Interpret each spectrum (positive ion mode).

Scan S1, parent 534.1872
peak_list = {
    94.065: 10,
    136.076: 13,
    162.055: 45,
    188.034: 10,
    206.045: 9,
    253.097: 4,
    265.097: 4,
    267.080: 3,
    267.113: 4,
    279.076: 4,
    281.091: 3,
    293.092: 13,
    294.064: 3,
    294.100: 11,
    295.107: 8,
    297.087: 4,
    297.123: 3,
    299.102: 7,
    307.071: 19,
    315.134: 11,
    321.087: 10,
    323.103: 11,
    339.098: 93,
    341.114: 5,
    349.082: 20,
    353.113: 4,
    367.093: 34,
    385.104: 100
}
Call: C28H28N3O8+; most likely C28H27N3O8 as [M+H]+. No structure assigned. tR 7.8 min.
Assigned peaks: 385.104: C19H17N2O7+ | 367.093: C19H15N2O6+ | 353.113: C19H17N2O5+ | 349.082: C19H13N2O5+ | 341.114: C18H17N2O5+ | 339.098: C18H15N2O5+ | 323.103: C18H15N2O4+ | 321.087: C18H13N2O4+ | 315.134: C17H19N2O4+ | 307.071: C17H11N2O4+ | 299.102: C16H15N2O4+ | 295.107: C17H15N2O3+ | 294.100: C17H14N2O3+• | 293.092: C17H13N2O3+ | 279.076: C16H11N2O3+ | 265.097: C16H13N2O2+ | 206.045: C10H8NO4+ | 188.034: C10H6NO3+ | 162.055: C9H8NO2+ | 136.076: C8H10NO+ | 94.065: C6H8N+

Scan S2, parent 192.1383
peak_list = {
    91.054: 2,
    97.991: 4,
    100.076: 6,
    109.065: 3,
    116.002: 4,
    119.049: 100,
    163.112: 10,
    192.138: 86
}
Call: The ion is C12H18NO+. Class: Benzene and substituted derivatives. tR 7.8 min.
Assigned peaks: 192.138: precursor | 163.112: C11H15O+ | 119.049: C8H7O+ | 100.076: C5H10NO+

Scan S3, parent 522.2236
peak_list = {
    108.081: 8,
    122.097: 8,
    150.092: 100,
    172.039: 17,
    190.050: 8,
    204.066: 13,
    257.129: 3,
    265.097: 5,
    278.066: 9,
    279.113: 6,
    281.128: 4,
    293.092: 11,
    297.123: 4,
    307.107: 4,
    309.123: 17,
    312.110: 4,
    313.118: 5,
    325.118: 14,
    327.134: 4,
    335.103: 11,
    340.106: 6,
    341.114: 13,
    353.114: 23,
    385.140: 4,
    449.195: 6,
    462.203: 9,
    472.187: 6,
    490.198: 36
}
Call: C28H32N3O7+; most likely C28H31N3O7 as [M+H]+. No structure assigned. tR 7.9 min.
Assigned peaks: 490.198: C27H28N3O6+ | 472.187: C27H26N3O5+ | 462.203: C26H28N3O5+ | 385.140: C20H21N2O6+ | 353.114: C19H17N2O5+ | 341.114: C18H17N2O5+ | 335.103: C19H15N2O4+ | 325.118: C18H17N2O4+ | 313.118: C17H17N2O4+ | 309.123: C18H17N2O3+ | 307.107: C18H15N2O3+ | 297.123: C17H17N2O3+ | 293.092: C17H13N2O3+ | 281.128: C17H17N2O2+ | 279.113: C17H15N2O2+ | 278.066: C13H12NO6+ | 265.097: C16H13N2O2+ | 204.066: C11H10NO3+ | 190.050: C10H8NO3+ | 172.039: C10H6NO2+ | 150.092: C9H12NO+ | 122.097: C8H12N+ | 108.081: C7H10N+

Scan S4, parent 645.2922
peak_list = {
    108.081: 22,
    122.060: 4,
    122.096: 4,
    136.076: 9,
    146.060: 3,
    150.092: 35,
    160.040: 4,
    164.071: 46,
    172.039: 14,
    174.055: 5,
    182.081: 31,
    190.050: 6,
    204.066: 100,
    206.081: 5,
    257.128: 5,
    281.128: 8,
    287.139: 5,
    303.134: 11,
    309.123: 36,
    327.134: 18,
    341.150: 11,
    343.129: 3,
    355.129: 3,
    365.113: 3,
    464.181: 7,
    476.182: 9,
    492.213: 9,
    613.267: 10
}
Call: C35H41N4O8+; most likely C35H40N4O8 as [M+H]+. No structure assigned. Class: Tetrapyrroles and derivatives. tR 7.9 min.
Assigned peaks: 613.267: C34H37N4O7+ | 492.213: C27H30N3O6+ | 476.182: C26H26N3O6+ | 464.181: C25H26N3O6+ | 341.150: C19H21N2O4+ | 327.134: C18H19N2O4+ | 309.123: C18H17N2O3+ | 303.134: C16H19N2O4+ | 287.139: C16H19N2O3+ | 281.128: C17H17N2O2+ | 257.128: C15H17N2O2+ | 206.081: C11H12NO3+ | 204.066: C11H10NO3+ | 190.050: C10H8NO3+ | 182.081: C9H12NO3+ | 174.055: C10H8NO2+ | 172.039: C10H6NO2+ | 164.071: C9H10NO2+ | 160.040: C9H6NO2+ | 150.092: C9H12NO+ | 136.076: C8H10NO+ | 122.096: C8H12N+ | 108.081: C7H10N+
Structure candidates for C35H40N4O8 [M+H]+, most likely first: CCc1c(Cc2[nH]c3c(c2C)C(=O)C(C(=O)OC)C3c2[nH]c(CC3NC(=O)C(C4CO4)=C3C)c(C)c2CCC(=O)O)[nH]c(C=O)c1C (in silico) (13%) | C=CC1=C(C)C(Cc2[nH]c(C3c4[nH]c(Cc5[nH]c(C=O)c(C)c5CCO)c(C)c4C(=O)C3C(=O)OC)c(CCC(=O)O)c2C)NC1=O (9%) | other (78%)

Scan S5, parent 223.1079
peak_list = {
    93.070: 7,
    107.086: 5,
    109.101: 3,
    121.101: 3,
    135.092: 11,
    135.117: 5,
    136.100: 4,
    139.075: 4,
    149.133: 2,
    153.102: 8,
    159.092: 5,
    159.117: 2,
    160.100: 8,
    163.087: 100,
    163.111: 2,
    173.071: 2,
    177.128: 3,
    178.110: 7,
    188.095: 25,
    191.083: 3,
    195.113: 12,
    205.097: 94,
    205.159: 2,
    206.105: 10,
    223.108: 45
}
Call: C11H15N2O3+; most likely C11H14N2O3 as [M+H]+. No structure assigned. tR 7.9 min.
Assigned peaks: 223.108: precursor | 205.097: C11H13N2O2+ | 195.113: C10H15N2O2+ | 188.095: C11H12N2O+• | 163.087: C9H11N2O+ | 159.092: C10H11N2+ | 153.102: C8H13N2O+ | 139.075: C8H11O2+ | 135.117: C10H15+ | 135.092: C8H11N2+ | 107.086: C8H11+ | 93.070: C7H9+

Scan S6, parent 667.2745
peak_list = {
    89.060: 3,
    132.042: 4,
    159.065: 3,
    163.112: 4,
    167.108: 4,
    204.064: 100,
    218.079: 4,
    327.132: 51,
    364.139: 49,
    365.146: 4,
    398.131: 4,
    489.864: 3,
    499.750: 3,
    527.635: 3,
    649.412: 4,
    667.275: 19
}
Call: C35H40N4NaO8+; most likely C35H40N4O8 as [M+Na]+. No structure assigned. Class: Tetrapyrroles and derivatives. This ion alone may not settle the call. tR 7.9 min.
Assigned peaks: 667.275: precursor | 364.139: C18H22NO7+ | 218.079: C10H13NNaO3+ | 204.064: C9H11NNaO3+ | 132.042: C6H7NNaO+

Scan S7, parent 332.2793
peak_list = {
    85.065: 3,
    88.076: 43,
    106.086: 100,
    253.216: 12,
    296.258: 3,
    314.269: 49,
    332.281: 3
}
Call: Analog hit: Lauryl diethanolamide | CCCCCCCCCCCC(=O)N(CCO)CCO | [M+H]+ | delta +44.0262 | +C2H4O. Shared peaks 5, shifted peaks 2. That gives C18H37NO4 ([M+H]+). The link is tentative. tR 8.0 min.
Assigned peaks: 332.281: precursor | 314.269: C18H36NO3+ | 106.086: C4H12NO2+ | 88.076: C4H10NO+

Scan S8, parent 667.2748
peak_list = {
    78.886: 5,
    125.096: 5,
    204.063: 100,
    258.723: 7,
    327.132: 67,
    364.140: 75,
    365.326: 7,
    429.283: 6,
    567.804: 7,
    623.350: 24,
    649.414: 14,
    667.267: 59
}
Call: Unassigned. tR 8.0 min.

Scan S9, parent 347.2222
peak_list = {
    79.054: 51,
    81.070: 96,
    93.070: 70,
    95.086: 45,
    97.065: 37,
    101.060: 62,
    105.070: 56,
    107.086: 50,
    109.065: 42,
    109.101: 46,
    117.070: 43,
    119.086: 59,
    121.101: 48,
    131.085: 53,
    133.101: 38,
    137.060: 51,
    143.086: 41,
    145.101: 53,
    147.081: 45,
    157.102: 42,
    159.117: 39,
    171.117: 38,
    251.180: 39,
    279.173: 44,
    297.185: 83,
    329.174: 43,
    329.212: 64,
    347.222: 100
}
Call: The ion is C21H31O4+. tR 8.0 min.
Assigned peaks: 347.222: precursor | 329.212: C21H29O3+ | 297.185: C20H25O2+ | 251.180: C19H23+ | 171.117: C13H15+ | 159.117: C12H15+ | 157.102: C12H13+ | 147.081: C10H11O+ | 145.101: C11H13+ | 143.086: C11H11+ | 137.060: C8H9O2+ | 133.101: C10H13+ | 131.085: C10H11+ | 121.101: C9H13+ | 119.086: C9H11+ | 117.070: C9H9+ | 109.101: C8H13+ | 109.065: C7H9O+ | 107.086: C8H11+ | 105.070: C8H9+ | 101.060: C5H9O2+ | 97.065: C6H9O+ | 95.086: C7H11+ | 93.070: C7H9+ | 81.070: C6H9+ | 79.054: C6H7+

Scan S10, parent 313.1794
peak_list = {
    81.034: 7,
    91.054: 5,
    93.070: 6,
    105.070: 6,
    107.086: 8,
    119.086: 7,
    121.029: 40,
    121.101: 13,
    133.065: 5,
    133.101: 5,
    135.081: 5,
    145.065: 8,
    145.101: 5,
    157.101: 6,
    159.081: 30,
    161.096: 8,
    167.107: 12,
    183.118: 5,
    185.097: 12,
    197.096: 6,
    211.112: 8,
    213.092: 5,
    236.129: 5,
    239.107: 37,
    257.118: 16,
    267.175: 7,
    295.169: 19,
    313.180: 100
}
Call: The ion is C20H25O3+. tR 8.1 min.
Assigned peaks: 313.180: precursor | 295.169: C20H23O2+ | 267.175: C19H23O+ | 257.118: C16H17O3+ | 239.107: C16H15O2+ | 213.092: C14H13O2+ | 211.112: C15H15O+ | 197.096: C14H13O+ | 185.097: C13H13O+ | 183.118: C14H15+ | 167.107: C10H15O2+ | 161.096: C11H13O+ | 159.081: C11H11O+ | 157.101: C12H13+ | 145.101: C11H13+ | 145.065: C10H9O+ | 135.081: C9H11O+ | 133.101: C10H13+ | 133.065: C9H9O+ | 121.101: C9H13+ | 121.029: C7H5O2+ | 119.086: C9H11+ | 107.086: C8H11+ | 105.070: C8H9+ | 93.070: C7H9+ | 91.054: C7H7+ | 81.034: C5H5O+

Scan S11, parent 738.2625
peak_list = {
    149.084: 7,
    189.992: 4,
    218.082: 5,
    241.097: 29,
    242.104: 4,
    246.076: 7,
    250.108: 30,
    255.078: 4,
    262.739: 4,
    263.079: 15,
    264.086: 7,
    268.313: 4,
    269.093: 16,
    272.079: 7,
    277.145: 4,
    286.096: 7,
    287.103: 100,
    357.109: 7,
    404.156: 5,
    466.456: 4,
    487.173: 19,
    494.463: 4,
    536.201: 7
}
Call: Not annotated. tR 8.1 min.

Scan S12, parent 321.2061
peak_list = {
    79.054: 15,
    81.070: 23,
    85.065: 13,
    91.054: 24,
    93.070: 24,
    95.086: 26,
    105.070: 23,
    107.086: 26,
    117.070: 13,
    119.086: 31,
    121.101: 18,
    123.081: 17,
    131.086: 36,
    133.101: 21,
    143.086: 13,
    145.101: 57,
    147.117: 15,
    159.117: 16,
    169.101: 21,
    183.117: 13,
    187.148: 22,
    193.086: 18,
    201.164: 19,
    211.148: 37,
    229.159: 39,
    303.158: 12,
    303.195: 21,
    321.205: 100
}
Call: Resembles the [M+H]+ spectrum of Verrucarol (CC1=CC2OC3CC(O)C(C)(C2(CO)CC1)C31CO1, m/z 267.1591); the precursor differs by +C4H6. (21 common, 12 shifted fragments) Formula C19H28O4, [M+H]+. The formula is firmer than the structure. tR 8.1 min.
Assigned peaks: 321.205: precursor | 303.195: C19H27O3+ | 229.159: C16H21O+ | 211.148: C16H19+ | 201.164: C15H21+ | 187.148: C14H19+ | 169.101: C13H13+ | 159.117: C12H15+ | 147.117: C11H15+ | 145.101: C11H13+ | 143.086: C11H11+ | 133.101: C10H13+ | 131.086: C10H11+ | 123.081: C8H11O+ | 121.101: C9H13+ | 119.086: C9H11+ | 107.086: C8H11+ | 105.070: C8H9+ | 95.086: C7H11+ | 93.070: C7H9+ | 91.054: C7H7+ | 81.070: C6H9+ | 79.054: C6H7+

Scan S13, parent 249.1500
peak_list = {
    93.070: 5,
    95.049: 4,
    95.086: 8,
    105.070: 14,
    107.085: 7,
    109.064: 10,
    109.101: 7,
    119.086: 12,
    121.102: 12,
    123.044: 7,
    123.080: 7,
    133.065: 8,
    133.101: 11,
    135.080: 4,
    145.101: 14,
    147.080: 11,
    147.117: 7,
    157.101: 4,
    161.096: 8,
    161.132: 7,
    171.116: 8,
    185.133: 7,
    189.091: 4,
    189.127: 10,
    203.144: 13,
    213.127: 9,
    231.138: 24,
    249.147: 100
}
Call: No annotation. tR 8.2 min.

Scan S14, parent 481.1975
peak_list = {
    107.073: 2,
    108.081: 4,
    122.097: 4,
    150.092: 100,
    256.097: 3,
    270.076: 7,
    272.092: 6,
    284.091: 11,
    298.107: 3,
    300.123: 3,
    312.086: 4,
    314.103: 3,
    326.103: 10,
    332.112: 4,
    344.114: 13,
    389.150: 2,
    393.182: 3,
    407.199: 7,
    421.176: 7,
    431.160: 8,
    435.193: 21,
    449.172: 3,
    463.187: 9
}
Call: C26H29N2O7+; most likely C26H28N2O7 as [M+H]+. No structure assigned. tR 8.2 min.
Assigned peaks: 463.187: C26H27N2O6+ | 435.193: C25H27N2O5+ | 431.160: C25H23N2O5+ | 421.176: C24H25N2O5+ | 344.114: C18H18NO6+ | 332.112: C17H18NO6+ | 326.103: C18H16NO5+ | 284.091: C16H14NO4+ | 272.092: C15H14NO4+ | 270.076: C15H12NO4+ | 150.092: C9H12NO+ | 108.081: C7H10N+

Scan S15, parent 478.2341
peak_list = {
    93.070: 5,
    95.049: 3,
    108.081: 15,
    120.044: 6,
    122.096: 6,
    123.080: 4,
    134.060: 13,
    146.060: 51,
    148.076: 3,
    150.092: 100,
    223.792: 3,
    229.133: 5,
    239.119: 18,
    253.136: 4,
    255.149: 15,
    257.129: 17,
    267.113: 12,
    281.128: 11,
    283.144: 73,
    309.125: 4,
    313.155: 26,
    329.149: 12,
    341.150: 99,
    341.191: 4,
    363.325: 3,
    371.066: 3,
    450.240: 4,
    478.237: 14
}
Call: The ion is C27H32N3O5+. tR 8.4 min.
Assigned peaks: 478.237: precursor | 450.240: C26H32N3O4+ | 341.150: C19H21N2O4+ | 329.149: C18H21N2O4+ | 313.155: C18H21N2O3+ | 283.144: C17H19N2O2+ | 281.128: C17H17N2O2+ | 267.113: C16H15N2O2+ | 257.129: C15H17N2O2+ | 255.149: C16H19N2O+ | 239.119: C15H15N2O+ | 150.092: C9H12NO+ | 146.060: C9H8NO+ | 134.060: C8H8NO+ | 123.080: C8H11O+ | 122.096: C8H12N+ | 120.044: C7H6NO+ | 108.081: C7H10N+ | 93.070: C7H9+

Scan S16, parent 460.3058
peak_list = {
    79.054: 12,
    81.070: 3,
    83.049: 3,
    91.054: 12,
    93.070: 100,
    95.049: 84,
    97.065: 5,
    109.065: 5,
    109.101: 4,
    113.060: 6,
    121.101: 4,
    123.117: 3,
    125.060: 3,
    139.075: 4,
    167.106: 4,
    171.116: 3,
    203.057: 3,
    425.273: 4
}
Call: The ion is C27H42NO5+. tR 8.6 min.
Assigned peaks: 121.101: C9H13+ | 113.060: C6H9O2+ | 109.065: C7H9O+ | 97.065: C6H9O+ | 95.049: C6H7O+ | 93.070: C7H9+ | 91.054: C7H7+ | 79.054: C6H7+

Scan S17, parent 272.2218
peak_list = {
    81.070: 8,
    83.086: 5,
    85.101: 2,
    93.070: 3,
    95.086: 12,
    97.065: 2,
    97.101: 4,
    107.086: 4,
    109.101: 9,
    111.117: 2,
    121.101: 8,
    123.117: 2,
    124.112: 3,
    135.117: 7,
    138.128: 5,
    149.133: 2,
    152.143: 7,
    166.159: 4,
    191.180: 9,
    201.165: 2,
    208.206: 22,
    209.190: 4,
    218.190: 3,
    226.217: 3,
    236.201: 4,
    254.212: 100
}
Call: C15H30NO3+; most likely C15H29NO3 as [M+H]+. No structure assigned. tR 8.8 min.
Assigned peaks: 254.212: C15H28NO2+ | 208.206: C14H26N+ | 191.180: C14H23+ | 152.143: C10H18N+ | 138.128: C9H16N+ | 135.117: C10H15+ | 121.101: C9H13+ | 109.101: C8H13+ | 97.101: C7H13+ | 95.086: C7H11+ | 83.086: C6H11+ | 81.070: C6H9+
Structure candidates for C15H29NO3 [M+H]+, most likely first: 15-amino-15-oxopentadecanoic acid, NC(=O)CCCCCCCCCCCCCC(=O)O (in silico) (16%) | other (84%)

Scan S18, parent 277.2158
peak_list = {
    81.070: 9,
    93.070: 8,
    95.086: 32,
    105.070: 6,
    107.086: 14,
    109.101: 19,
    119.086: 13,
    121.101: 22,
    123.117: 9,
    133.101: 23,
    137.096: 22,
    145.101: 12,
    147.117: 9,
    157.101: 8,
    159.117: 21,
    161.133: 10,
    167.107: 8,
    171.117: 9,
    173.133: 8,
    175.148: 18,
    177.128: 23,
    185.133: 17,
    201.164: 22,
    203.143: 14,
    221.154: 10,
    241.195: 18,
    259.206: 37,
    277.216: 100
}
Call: The ion is C18H29O2+. tR 8.8 min.
Assigned peaks: 277.216: precursor | 259.206: C18H27O+ | 241.195: C18H25+ | 221.154: C14H21O2+ | 203.143: C14H19O+ | 201.164: C15H21+ | 177.128: C12H17O+ | 175.148: C13H19+ | 173.133: C13H17+ | 167.107: C10H15O2+ | 161.133: C12H17+ | 159.117: C12H15+ | 147.117: C11H15+ | 145.101: C11H13+ | 137.096: C9H13O+ | 133.101: C10H13+ | 123.117: C9H15+ | 121.101: C9H13+ | 119.086: C9H11+ | 109.101: C8H13+ | 107.086: C8H11+ | 105.070: C8H9+ | 95.086: C7H11+ | 93.070: C7H9+ | 81.070: C6H9+

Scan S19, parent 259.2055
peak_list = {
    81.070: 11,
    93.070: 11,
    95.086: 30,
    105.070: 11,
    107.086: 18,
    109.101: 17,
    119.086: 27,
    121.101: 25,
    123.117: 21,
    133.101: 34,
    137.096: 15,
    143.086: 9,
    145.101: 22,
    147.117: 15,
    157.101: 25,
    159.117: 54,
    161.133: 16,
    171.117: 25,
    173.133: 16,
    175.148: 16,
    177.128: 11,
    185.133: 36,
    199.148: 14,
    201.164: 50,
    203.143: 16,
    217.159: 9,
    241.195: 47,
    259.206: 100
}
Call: The ion is C18H27O+. May be an in-source fragment of S18. tR 8.8 min.
Assigned peaks: 259.206: precursor | 241.195: C18H25+ | 217.159: C15H21O+ | 203.143: C14H19O+ | 201.164: C15H21+ | 199.148: C15H19+ | 185.133: C14H17+ | 177.128: C12H17O+ | 175.148: C13H19+ | 173.133: C13H17+ | 171.117: C13H15+ | 161.133: C12H17+ | 159.117: C12H15+ | 157.101: C12H13+ | 147.117: C11H15+ | 145.101: C11H13+ | 143.086: C11H11+ | 137.096: C9H13O+ | 133.101: C10H13+ | 123.117: C9H15+ | 121.101: C9H13+ | 119.086: C9H11+ | 109.101: C8H13+ | 107.086: C8H11+ | 105.070: C8H9+ | 95.086: C7H11+ | 93.070: C7H9+ | 81.070: C6H9+

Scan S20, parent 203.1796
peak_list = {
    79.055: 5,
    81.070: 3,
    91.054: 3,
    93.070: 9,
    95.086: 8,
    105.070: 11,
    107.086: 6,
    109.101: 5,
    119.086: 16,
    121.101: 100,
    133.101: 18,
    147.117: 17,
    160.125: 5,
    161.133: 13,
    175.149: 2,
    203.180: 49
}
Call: The ion is C15H23+. tR 8.8 min.
Assigned peaks: 203.180: precursor | 161.133: C12H17+ | 147.117: C11H15+ | 133.101: C10H13+ | 121.101: C9H13+ | 119.086: C9H11+ | 109.101: C8H13+ | 107.086: C8H11+ | 105.070: C8H9+ | 95.086: C7H11+ | 93.070: C7H9+ | 79.055: C6H7+

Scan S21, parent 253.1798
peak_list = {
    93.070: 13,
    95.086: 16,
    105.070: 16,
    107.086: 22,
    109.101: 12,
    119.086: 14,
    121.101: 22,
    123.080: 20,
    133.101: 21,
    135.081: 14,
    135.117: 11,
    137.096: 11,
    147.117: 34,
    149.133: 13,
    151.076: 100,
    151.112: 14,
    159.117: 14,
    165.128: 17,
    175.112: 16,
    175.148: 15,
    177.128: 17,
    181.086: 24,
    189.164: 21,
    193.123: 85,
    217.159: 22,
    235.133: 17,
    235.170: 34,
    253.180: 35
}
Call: Level 3: related to the [M+H]+ ion of b-Caryophyllene oxide, C=C1CCC2OC2(C)CCC2C1CC2(C)C, with +O2 (+31.9898 Da). 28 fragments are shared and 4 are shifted. That gives C15H24O3 ([M+H]+). Treat the relationship as a lead only. tR 8.9 min.
Assigned peaks: 253.180: precursor | 235.170: C15H23O2+ | 193.123: C12H17O2+ | 175.148: C13H19+ | 175.112: C12H15O+ | 165.128: C11H17O+ | 159.117: C12H15+ | 151.112: C10H15O+ | 151.076: C9H11O2+ | 149.133: C11H17+ | 147.117: C11H15+ | 137.096: C9H13O+ | 135.117: C10H15+ | 133.101: C10H13+ | 123.080: C8H11O+ | 121.101: C9H13+ | 119.086: C9H11+ | 109.101: C8H13+ | 107.086: C8H11+ | 105.070: C8H9+ | 95.086: C7H11+ | 93.070: C7H9+

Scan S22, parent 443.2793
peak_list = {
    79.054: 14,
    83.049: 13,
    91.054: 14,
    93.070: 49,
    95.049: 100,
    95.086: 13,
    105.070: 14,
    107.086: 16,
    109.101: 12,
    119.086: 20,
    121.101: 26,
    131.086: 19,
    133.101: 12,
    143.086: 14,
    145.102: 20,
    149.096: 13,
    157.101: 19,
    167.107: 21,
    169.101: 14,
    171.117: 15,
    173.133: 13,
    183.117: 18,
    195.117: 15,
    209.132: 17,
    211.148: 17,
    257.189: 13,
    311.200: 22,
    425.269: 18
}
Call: The ion is C27H39O5+. tR 8.9 min.
Assigned peaks: 425.269: C27H37O4+ | 311.200: C21H27O2+ | 211.148: C16H19+ | 209.132: C16H17+ | 195.117: C15H15+ | 183.117: C14H15+ | 173.133: C13H17+ | 171.117: C13H15+ | 169.101: C13H13+ | 167.107: C10H15O2+ | 157.101: C12H13+ | 149.096: C10H13O+ | 145.102: C11H13+ | 143.086: C11H11+ | 133.101: C10H13+ | 131.086: C10H11+ | 121.101: C9H13+ | 119.086: C9H11+ | 109.101: C8H13+ | 107.086: C8H11+ | 105.070: C8H9+ | 95.086: C7H11+ | 95.049: C6H7O+ | 93.070: C7H9+ | 91.054: C7H7+ | 83.049: C5H7O+ | 79.054: C6H7+

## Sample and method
Species: Pseudo-nitzschia galaxiae
Mass spectrometer: Q-Exactive
Study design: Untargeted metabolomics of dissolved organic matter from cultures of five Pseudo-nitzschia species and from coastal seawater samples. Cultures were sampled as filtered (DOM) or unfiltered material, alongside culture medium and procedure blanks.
Extract: filtered (DOM)
Material: culture dissolved organic matter
Dataset: Pseudonitzschia Metabolomes
